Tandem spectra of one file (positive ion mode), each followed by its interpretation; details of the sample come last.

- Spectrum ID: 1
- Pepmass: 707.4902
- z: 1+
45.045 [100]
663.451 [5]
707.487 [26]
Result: No annotation. Retention time: 102.3 min.

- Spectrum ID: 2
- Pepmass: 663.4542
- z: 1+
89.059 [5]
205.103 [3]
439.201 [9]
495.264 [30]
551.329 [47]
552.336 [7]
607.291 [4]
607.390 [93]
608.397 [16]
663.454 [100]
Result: C42H63O4P, [M+H]+: Tris(2,4-di-tert-butylphenyl)phosphate or an isomer (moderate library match). CC(C)(C)c1ccc(OP(=O)(Oc2ccc(C(C)(C)C)cc2C(C)(C)C)Oc2ccc(C(C)(C)C)cc2C(C)(C)C)c(C(C)(C)C)c1. Class: Organic phosphoric acids and derivatives. Retention time: 102.3 min.
Assigned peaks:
  663.454 = C42H64O4P+ precursor
  608.397 = C38H57O4P+•
  607.390 = C38H56O4P+ loss of C4H8
  551.329 = C34H48O4P+
  495.264 = C30H40O4P+
  439.201 = C26H32O4P+

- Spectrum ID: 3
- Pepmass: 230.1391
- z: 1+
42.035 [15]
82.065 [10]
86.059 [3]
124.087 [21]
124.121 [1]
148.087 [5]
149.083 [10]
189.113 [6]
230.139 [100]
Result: Ion formula C12H16N5+; adduct and structure open. Class: Diazines. Retention time: 102.3 min.
Assigned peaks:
  230.139 = C12H16N5+ precursor
  189.113 = C10H13N4+ loss of C2H3N
  148.087 = C8H10N3+ loss of C4H6N2
  124.087 = C6H10N3+
  82.065 = C5H8N+
  42.035 = C2H4N+

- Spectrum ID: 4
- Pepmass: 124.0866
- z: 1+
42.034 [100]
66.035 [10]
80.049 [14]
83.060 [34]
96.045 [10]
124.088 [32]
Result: Ion formula C6H10N3+; adduct and structure open. Retention time: 102.4 min.
Assigned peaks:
  124.088 = C6H10N3+ precursor
  83.060 = C4H7N2+ loss of C2H3N
  80.049 = C5H6N+ loss of CH4N2
  66.035 = C4H4N+ loss of C2H6N2
  42.034 = C2H4N+ loss of C4H6N2

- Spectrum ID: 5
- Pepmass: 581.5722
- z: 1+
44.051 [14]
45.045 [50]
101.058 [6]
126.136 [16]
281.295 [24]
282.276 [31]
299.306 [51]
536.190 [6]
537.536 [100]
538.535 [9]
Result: Not annotated. Retention time: 102.4 min.

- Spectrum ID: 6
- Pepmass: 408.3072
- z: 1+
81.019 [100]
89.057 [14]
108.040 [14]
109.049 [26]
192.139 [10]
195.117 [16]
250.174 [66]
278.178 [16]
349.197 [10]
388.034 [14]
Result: Not annotated. Retention time: 102.4 min.

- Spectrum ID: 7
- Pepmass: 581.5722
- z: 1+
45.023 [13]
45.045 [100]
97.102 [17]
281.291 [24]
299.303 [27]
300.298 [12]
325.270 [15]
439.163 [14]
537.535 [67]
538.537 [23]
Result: No confident match or formula. Retention time: 102.5 min.

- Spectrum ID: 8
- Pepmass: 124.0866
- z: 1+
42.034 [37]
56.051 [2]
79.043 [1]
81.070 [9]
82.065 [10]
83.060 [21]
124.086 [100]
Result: Ion formula C6H10N3+; adduct and structure open. Retention time: 102.5 min.
Assigned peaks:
  124.086 = C6H10N3+ precursor
  83.060 = C4H7N2+ loss of C2H3N
  82.065 = C5H8N+ loss of CH2N2
  42.034 = C2H4N+ loss of C4H6N2

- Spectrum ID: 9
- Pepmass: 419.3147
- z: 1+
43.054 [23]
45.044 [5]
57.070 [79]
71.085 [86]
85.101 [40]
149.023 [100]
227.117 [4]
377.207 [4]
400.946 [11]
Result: [M+H]+, C26H42O4, CC(CCOC(=O)c1ccccc1C(=O)OCCC(C)CC(C)(C)C)CC(C)(C)C, Bis(3,5,5-trimethylhexyl) phthalate [level 2] The spectrum does not separate it from Diisononyl phthalate (CC(C)CCCCCCOC(=O)c1ccccc1C(=O)OCCCCCCC(C)C). Retention time: 102.7 min.
Assigned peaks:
  149.023 = C8H5O3+
  85.101 = C6H13+
  71.085 = C5H11+
  57.070 = C4H9+
  43.054 = C3H7+

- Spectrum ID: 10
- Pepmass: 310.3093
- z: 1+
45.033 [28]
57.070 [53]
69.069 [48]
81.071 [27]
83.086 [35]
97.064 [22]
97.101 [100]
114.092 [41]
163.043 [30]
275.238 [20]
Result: C20H40NO+; most likely C20H39NO as [M+H]+. No structure assigned. Retention time: 102.7 min.
Assigned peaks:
  114.092 = C6H12NO+
  97.101 = C7H13+
  97.064 = C6H9O+
  83.086 = C6H11+
  81.071 = C6H9+
  69.069 = C5H9+
  57.070 = C4H9+
  45.033 = C2H5O+

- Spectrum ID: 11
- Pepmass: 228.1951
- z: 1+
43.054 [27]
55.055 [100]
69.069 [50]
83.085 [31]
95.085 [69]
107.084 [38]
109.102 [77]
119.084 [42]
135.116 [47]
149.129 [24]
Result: Ion formula C13H26NO2+; adduct and structure open. Retention time: 102.8 min.
Assigned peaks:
  135.116 = C10H15+ loss of C3H11NO2
  119.084 = C9H11+
  109.102 = C8H13+
  95.085 = C7H11+
  83.085 = C6H11+
  69.069 = C5H9+
  55.055 = C4H7+
  43.054 = C3H7+

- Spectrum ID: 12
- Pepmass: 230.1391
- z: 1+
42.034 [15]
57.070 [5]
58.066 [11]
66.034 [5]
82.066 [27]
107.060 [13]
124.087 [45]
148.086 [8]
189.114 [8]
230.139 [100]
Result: Ion formula C12H16N5+; adduct and structure open. Class: Diazines. Retention time: 102.8 min.
Assigned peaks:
  230.139 = C12H16N5+ precursor
  189.114 = C10H13N4+ loss of C2H3N
  124.087 = C6H10N3+
  107.060 = C6H7N2+
  82.066 = C5H8N+
  66.034 = C4H4N+
  58.066 = C3H8N+
  57.070 = C4H9+
  42.034 = C2H4N+

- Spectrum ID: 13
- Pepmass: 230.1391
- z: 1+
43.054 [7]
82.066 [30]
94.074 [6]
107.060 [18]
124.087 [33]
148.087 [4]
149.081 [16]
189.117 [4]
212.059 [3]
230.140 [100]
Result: Ion formula C12H16N5+; adduct and structure open. Class: Diazines. Retention time: 102.9 min.
Assigned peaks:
  230.140 = C12H16N5+ precursor
  148.087 = C8H10N3+ loss of C4H6N2
  124.087 = C6H10N3+
  107.060 = C6H7N2+
  82.066 = C5H8N+
  43.054 = C3H7+

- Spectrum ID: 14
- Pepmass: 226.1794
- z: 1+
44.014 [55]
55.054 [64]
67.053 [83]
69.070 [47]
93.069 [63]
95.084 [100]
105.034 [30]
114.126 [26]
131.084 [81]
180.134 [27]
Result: C13H24NO2+; most likely C13H23NO2 as [M+H]+. No structure assigned. Retention time: 103.1 min.
Possible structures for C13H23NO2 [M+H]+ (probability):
  C#CCCC(=O)NCCCCCCCCO (in silico): 5%
  2-methyl-N-(8-oxononyl)prop-2-enamide, C=C(C)C(=O)NCCCCCCCC(C)=O: 4%
  C=CC(=O)NC(=O)CCCCCCCCC (in silico): 3%
  none of these: 88%
Assigned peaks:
  131.084 = C10H11+ loss of C3H13NO2
  105.034 = C7H5O+
  95.084 = C7H11+
  93.069 = C7H9+
  69.070 = C5H9+
  67.053 = C5H7+
  55.054 = C4H7+
  44.014 = CH2NO+

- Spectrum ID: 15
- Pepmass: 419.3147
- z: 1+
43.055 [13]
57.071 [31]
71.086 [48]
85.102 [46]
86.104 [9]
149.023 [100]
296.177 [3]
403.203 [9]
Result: C26H42O4, seen as [M+H]+. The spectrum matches Bis(3,5,5-trimethylhexyl) phthalate, CC(CCOC(=O)c1ccccc1C(=O)OCCC(C)CC(C)(C)C)CC(C)(C)C (MSI level 2). Alternative with the same formula: Maxacalcitol (C=C1C(=CC=C2CCCC3(C)C2CCC3C(C)OCCC(C)(C)O)CC(O)CC1O). Retention time: 103.2 min.
Assigned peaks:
  149.023 = C8H5O3+
  85.102 = C6H13+
  71.086 = C5H11+
  57.071 = C4H9+
  43.055 = C3H7+

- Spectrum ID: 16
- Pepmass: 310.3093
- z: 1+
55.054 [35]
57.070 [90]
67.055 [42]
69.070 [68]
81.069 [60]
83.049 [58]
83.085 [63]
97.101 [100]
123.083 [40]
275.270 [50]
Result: Ion formula C20H40NO+; adduct and structure open. Retention time: 103.2 min.
Assigned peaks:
  97.101 = C7H13+
  83.085 = C6H11+
  83.049 = C5H7O+
  81.069 = C6H9+
  69.070 = C5H9+
  67.055 = C5H7+
  57.070 = C4H9+
  55.054 = C4H7+

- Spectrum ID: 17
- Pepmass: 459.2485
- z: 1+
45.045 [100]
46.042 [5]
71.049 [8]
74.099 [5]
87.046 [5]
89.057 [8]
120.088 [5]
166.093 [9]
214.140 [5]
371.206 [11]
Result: No confident match or formula. Retention time: 103.3 min.

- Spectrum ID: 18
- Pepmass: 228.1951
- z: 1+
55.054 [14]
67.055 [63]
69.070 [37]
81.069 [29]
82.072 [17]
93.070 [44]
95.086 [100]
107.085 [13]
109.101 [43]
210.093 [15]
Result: Ion formula C13H26NO2+; adduct and structure open. Retention time: 103.3 min.
Assigned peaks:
  109.101 = C8H13+
  107.085 = C8H11+
  95.086 = C7H11+
  93.070 = C7H9+
  81.069 = C6H9+
  69.070 = C5H9+
  67.055 = C5H7+
  55.054 = C4H7+

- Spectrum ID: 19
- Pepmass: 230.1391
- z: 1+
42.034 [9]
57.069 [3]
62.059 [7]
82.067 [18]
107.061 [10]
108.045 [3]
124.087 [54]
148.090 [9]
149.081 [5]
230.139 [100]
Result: Ion formula C12H16N5+; adduct and structure open. Class: Diazines. Retention time: 103.4 min.
Assigned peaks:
  230.139 = C12H16N5+ precursor
  124.087 = C6H10N3+
  107.061 = C6H7N2+
  57.069 = C4H9+
  42.034 = C2H4N+

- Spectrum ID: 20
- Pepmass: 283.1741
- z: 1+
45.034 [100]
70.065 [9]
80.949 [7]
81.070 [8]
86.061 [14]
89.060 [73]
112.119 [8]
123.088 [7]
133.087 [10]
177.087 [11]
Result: [M+H]+ of C12H26O7: Hexaethylene glycol, OCCOCCOCCOCCOCCOCCO, or an isomer much like it. Class: Organooxygen compounds. Retention time: 103.5 min.
Possible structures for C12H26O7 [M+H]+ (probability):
  Hexaethylene glycol, OCCOCCOCCOCCOCCOCCO: 47%
  none of these: 53%
Assigned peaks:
  89.060 = C4H9O2+
  81.070 = C6H9+
  45.034 = C2H5O+

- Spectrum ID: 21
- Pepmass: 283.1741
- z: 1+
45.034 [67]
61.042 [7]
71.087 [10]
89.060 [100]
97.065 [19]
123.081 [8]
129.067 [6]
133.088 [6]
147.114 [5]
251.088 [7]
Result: [M+H]+ of C12H26O7: Hexaethylene glycol, OCCOCCOCCOCCOCCOCCO, or an isomer much like it. Class: Organooxygen compounds. Retention time: 103.5 min.
Possible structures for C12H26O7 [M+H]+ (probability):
  Hexaethylene glycol, OCCOCCOCCOCCOCCOCCO: 45%
  none of these: 55%
Assigned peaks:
  123.081 = C8H11O+
  97.065 = C6H9O+
  89.060 = C4H9O2+
  45.034 = C2H5O+

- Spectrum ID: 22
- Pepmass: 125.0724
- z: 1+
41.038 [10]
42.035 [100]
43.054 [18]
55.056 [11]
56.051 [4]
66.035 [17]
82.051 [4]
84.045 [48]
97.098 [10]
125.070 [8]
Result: Ion formula C6H9N2O+; adduct and structure open. Retention time: 103.5 min.
Assigned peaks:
  125.070 = C6H9N2O+ precursor
  84.045 = C4H6NO+ loss of C2H3N
  66.035 = C4H4N+ loss of C2H5NO
  43.054 = C3H7+ loss of C3H2N2O
  42.035 = C2H4N+ loss of C4H5NO
  41.038 = C3H5+ loss of C3H4N2O

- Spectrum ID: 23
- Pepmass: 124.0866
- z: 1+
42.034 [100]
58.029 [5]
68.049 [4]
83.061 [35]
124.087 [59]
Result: Ion formula C6H10N3+; adduct and structure open. Retention time: 103.6 min.
Assigned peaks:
  124.087 = C6H10N3+ precursor
  83.061 = C4H7N2+ loss of C2H3N
  42.034 = C2H4N+ loss of C4H6N2

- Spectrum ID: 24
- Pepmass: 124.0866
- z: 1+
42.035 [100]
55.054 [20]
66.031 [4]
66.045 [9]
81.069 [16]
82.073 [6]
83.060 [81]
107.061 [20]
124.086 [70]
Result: Ion formula C6H10N3+; adduct and structure open. Retention time: 103.6 min.
Assigned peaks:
  124.086 = C6H10N3+ precursor
  107.061 = C6H7N2+ loss of NH3
  83.060 = C4H7N2+ loss of C2H3N
  55.054 = C4H7+ loss of C2H3N3
  42.035 = C2H4N+ loss of C4H6N2

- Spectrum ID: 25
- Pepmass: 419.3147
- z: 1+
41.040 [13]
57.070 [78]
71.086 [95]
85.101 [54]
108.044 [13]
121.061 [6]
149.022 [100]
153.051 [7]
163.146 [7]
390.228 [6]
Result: [M+H]+ of Diisononyl phthalate (C26H42O4); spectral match. CC(C)CCCCCCOC(=O)c1ccccc1C(=O)OCCCCCCC(C)C Stereochemistry is not determined. Class: Benzenoids / Benzene and substituted derivatives. Retention time: 103.7 min.
Assigned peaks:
  149.022 = C8H5O3+
  85.101 = C6H13+
  71.086 = C5H11+
  57.070 = C4H9+

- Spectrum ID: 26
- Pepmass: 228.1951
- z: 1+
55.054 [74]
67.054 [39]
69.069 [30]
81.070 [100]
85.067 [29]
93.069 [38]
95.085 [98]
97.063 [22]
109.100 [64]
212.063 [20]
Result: Ion formula C13H26NO2+; adduct and structure open. Retention time: 103.9 min.
Assigned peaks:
  109.100 = C8H13+
  95.085 = C7H11+
  93.069 = C7H9+
  81.070 = C6H9+
  69.069 = C5H9+
  67.054 = C5H7+
  55.054 = C4H7+

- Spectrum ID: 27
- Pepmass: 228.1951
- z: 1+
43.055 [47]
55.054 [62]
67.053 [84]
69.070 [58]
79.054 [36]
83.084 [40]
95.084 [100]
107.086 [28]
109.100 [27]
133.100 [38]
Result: Ion formula C13H26NO2+; adduct and structure open. Class: Fatty Acyls. Retention time: 103.9 min.
Assigned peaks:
  133.100 = C10H13+ loss of C3H13NO2
  109.100 = C8H13+
  107.086 = C8H11+
  95.084 = C7H11+
  79.054 = C6H7+
  69.070 = C5H9+
  67.053 = C5H7+
  55.054 = C4H7+
  43.055 = C3H7+

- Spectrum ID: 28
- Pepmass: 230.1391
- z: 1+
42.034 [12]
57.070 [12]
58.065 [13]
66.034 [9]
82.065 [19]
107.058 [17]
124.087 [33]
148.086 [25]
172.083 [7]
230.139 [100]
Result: Ion formula C12H16N5+; adduct and structure open. Class: Diazines. Retention time: 103.9 min.
Assigned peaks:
  230.139 = C12H16N5+ precursor
  148.086 = C8H10N3+ loss of C4H6N2
  124.087 = C6H10N3+
  82.065 = C5H8N+
  66.034 = C4H4N+
  58.065 = C3H8N+
  57.070 = C4H9+
  42.034 = C2H4N+

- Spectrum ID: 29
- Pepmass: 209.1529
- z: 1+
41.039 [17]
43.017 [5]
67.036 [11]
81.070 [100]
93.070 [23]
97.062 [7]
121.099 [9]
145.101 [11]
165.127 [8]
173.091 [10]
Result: Ion formula C13H21O2+; adduct and structure open. Retention time: 104.0 min.
Assigned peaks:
  165.127 = C11H17O+ loss of C2H4O
  145.101 = C11H13+ loss of C2H8O2
  93.070 = C7H9+
  81.070 = C6H9+
  43.017 = C2H3O+
  41.039 = C3H5+

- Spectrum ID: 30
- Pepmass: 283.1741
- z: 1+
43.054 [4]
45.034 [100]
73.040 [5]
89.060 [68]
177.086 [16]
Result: [M+H]+ of C12H26O7: Hexaethylene glycol, OCCOCCOCCOCCOCCOCCO, or an isomer much like it. Class: Organooxygen compounds. Retention time: 104.0 min.
Possible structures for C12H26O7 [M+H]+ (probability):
  Hexaethylene glycol, OCCOCCOCCOCCOCCOCCO: 48%
  none of these: 52%
Assigned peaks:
  89.060 = C4H9O2+
  45.034 = C2H5O+
  43.054 = C3H7+

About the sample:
Species: Homo sapiens
Instrument: 6545 Q-TOF LC/MS
Dose: 10 uL injection
Dataset: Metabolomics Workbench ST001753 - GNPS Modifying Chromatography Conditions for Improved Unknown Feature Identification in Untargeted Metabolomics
